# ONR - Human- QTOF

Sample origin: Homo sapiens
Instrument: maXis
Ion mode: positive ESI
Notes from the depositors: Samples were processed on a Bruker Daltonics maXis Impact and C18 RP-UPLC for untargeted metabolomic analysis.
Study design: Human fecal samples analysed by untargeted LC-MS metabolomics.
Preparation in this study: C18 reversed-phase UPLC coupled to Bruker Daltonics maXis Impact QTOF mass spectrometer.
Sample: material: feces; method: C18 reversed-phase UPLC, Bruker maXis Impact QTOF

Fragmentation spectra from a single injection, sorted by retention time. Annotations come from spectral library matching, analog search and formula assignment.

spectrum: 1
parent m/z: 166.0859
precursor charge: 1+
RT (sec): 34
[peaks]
- 77.0397; 98
- 79.0547; 45 = C6H7+ (*c1ccccc1)
- 84.9609; 245
- 91.0548; 77 = C7H7+ benzyl/tropylium
- 93.0701; 69 = C7H9+ (*Cc1ccccc1)
- 103.0543; 647 = C8H7+ loss of CH5NO2
- 104.0575; 55
- 105.0448; 54
- 120.0805; 1000 = C8H10N+ phenylalanine immonium
- 121.0833; 73
$$$$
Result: Neutral formula C9H11NO2 ([M+H]+); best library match Phenylalanine, SMILES C(c1ccccc1)C(N)C(=O)O.

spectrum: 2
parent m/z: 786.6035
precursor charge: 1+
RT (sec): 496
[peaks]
- 123.0443; 47 = C7H7O2+
- 184.0726; 1000 = C5H15NO4P+
- 352.2830; 58 = C21H38NO3+
- 531.2639; 43
- 605.5527; 267 = C39H73O4+ loss of C5H12NO4P
- 606.5501; 106
- 786.6063; 114 = precursor
$$$$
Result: Ion formula C44H85NO8P+; adduct and structure open. Class: Glycerophospholipids.

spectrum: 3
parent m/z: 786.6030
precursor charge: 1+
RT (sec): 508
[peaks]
- 184.0726; 1000 = C5H15NO4P+
- 185.0755; 41
- 605.5468; 213
- 606.5522; 92
- 786.6068; 107 = precursor
$$$$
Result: Lipid: PC 36:2 (C44H84NO8P, [M+H]+). Sum composition; the individual chains are not resolved.

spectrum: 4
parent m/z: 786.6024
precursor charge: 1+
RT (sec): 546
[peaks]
- 184.0725; 1000 = C5H15NO4P+
- 185.0772; 83
- 605.5526; 489 = C39H73O4+ loss of C5H12NO4P
- 606.5547; 162
- 783.5535; 60
- 786.6038; 97 = precursor
$$$$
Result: Ion formula C44H85NO8P+; adduct and structure open. Class: Glycerophospholipids.

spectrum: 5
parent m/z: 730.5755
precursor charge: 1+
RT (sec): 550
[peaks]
- 93.0699; 60 = C7H9+
- 184.0724; 514 = C5H15NO4P+
- 237.1100; 69
- 265.2515; 47 = C18H33O+
- 294.3125; 65
- 307.3033; 118
- 313.2763; 56
- 339.2895; 1000 = C21H39O3+
- 340.2943; 271
- 341.2963; 69
- 367.3189; 76 = C23H43O3+
- 392.2920; 181
- 393.3067; 65
- 589.5513; 94
- 590.5526; 52 = C38H72NO3+ loss of C3H9O4P
- 591.5697; 50 = C39H75O3+ loss of C2H6NO4P
- 727.4717; 61
$$$$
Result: Ion formula C41H81NO7P+; adduct and structure open. Class: Glycerophospholipids.

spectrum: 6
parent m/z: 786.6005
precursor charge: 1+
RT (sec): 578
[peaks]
- 184.0729; 1000 = C5H15NO4P+
- 185.0746; 70
- 341.3044; 45 = C21H41O3+
- 352.2870; 50 = C21H38NO3+
- 354.2972; 45
- 605.5519; 965 = C39H73O4+ loss of C5H12NO4P
- 606.5562; 277
- 782.8773; 99
- 783.2123; 141
- 783.5534; 156
- 783.8862; 67
- 786.6029; 112 = precursor
$$$$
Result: Lipid: PC 36:2 (C44H84NO8P, [M+H]+).

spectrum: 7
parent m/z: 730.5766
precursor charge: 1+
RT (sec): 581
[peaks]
- 109.1035; 43
- 135.1177; 52 = C10H15+
- 163.0725; 48
- 184.0735; 376 = C5H15NO4P+
- 195.0089; 43
- 289.2895; 59 = C21H37+
- 307.3001; 57 = C21H39O+
- 308.2998; 88
- 313.2742; 55 = C19H37O3+
- 337.2764; 49
- 339.2886; 1000 = C21H39O3+
- 340.2946; 393
- 367.3219; 227 = C23H43O3+
- 381.3334; 43
- 392.2928; 275
- 393.2981; 100
- 589.5556; 147 = C39H73O3+ loss of C2H8NO4P
- 668.5598; 70
- 669.5621; 46
- 727.4814; 50
- 728.4991; 279
- 729.0030; 413
$$$$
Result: Ion formula C41H81NO7P+; adduct and structure open. Class: Glycerophospholipids.

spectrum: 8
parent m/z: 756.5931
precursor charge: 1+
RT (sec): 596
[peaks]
- 184.0731; 1000 = C5H15NO4P+
- 337.2716; 191 = C21H37O3+
- 338.2779; 52
- 420.3232; 58 = C22H47NO4P+
- 694.5841; 68
- 696.5889; 53
- 710.5312; 41
- 753.5020; 51
- 753.5625; 47
$$$$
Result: Precursor ion composition C43H83NO7P+; no structure assigned.

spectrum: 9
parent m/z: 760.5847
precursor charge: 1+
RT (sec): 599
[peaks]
- 184.0732; 1000 = C5H15NO4P+
- 185.0759; 62
- 757.5200; 417
- 758.0228; 410
- 758.5208; 278
- 759.0236; 50
- 760.5876; 72 = precursor
$$$$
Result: [M+H]+ of PC 34:1, C42H82NO8P (rule-based lipid annotation).

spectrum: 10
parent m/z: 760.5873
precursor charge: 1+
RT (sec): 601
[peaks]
- 184.0730; 1000 = C5H15NO4P+
- 185.0782; 47
- 337.2721; 55 = C21H37O3+
- 338.2740; 45
- 757.5165; 419
- 758.0231; 300
- 758.5294; 122
- 759.0239; 75
- 760.5768; 75 = precursor
$$$$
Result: Level 3: PC 34:1 | C42H82NO8P | [M+H]+. Sum composition; the individual chains are not resolved.

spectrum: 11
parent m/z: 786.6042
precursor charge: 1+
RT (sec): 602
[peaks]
- 184.0737; 804 = C5H15NO4P+
- 341.3076; 50
- 352.2855; 53 = C21H38NO3+
- 605.5504; 1000 = C39H73O4+ loss of C5H12NO4P
- 606.5530; 314
- 782.8773; 315
- 783.2127; 710
- 783.5470; 731
- 783.8829; 340
- 784.2132; 172
- 784.5565; 63
- 786.6046; 61 = precursor
$$$$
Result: PC 36:2, C44H84NO8P, [M+H]+; phosphatidylcholine by its class-specific fragments.

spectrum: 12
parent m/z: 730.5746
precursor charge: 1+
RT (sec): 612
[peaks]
- 117.0910; 165 = C6H13O2+
- 121.1000; 67 = C9H13+
- 184.0718; 283 = C9H12O4+•
- 185.0787; 76
- 195.0025; 223
- 279.2690; 159 = C19H35O+
- 295.1525; 78
- 313.2075; 71
- 336.3245; 111 = C22H42NO+
- 337.2748; 73 = C21H37O3+
- 339.2892; 1000 = C21H39O3+
- 340.2909; 193
- 364.2589; 249 = C18H39NO4P+
- 367.3208; 909 = C23H43O3+
- 368.3233; 306
- 381.3360; 74 = C24H45O3+
- 392.2966; 161 = C27H38NO+
- 589.5510; 151
- 686.4367; 74
- 727.4696; 119
- 727.9937; 75
- 728.4672; 95
$$$$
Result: Ion formula C41H81NO7P+; adduct and structure open.
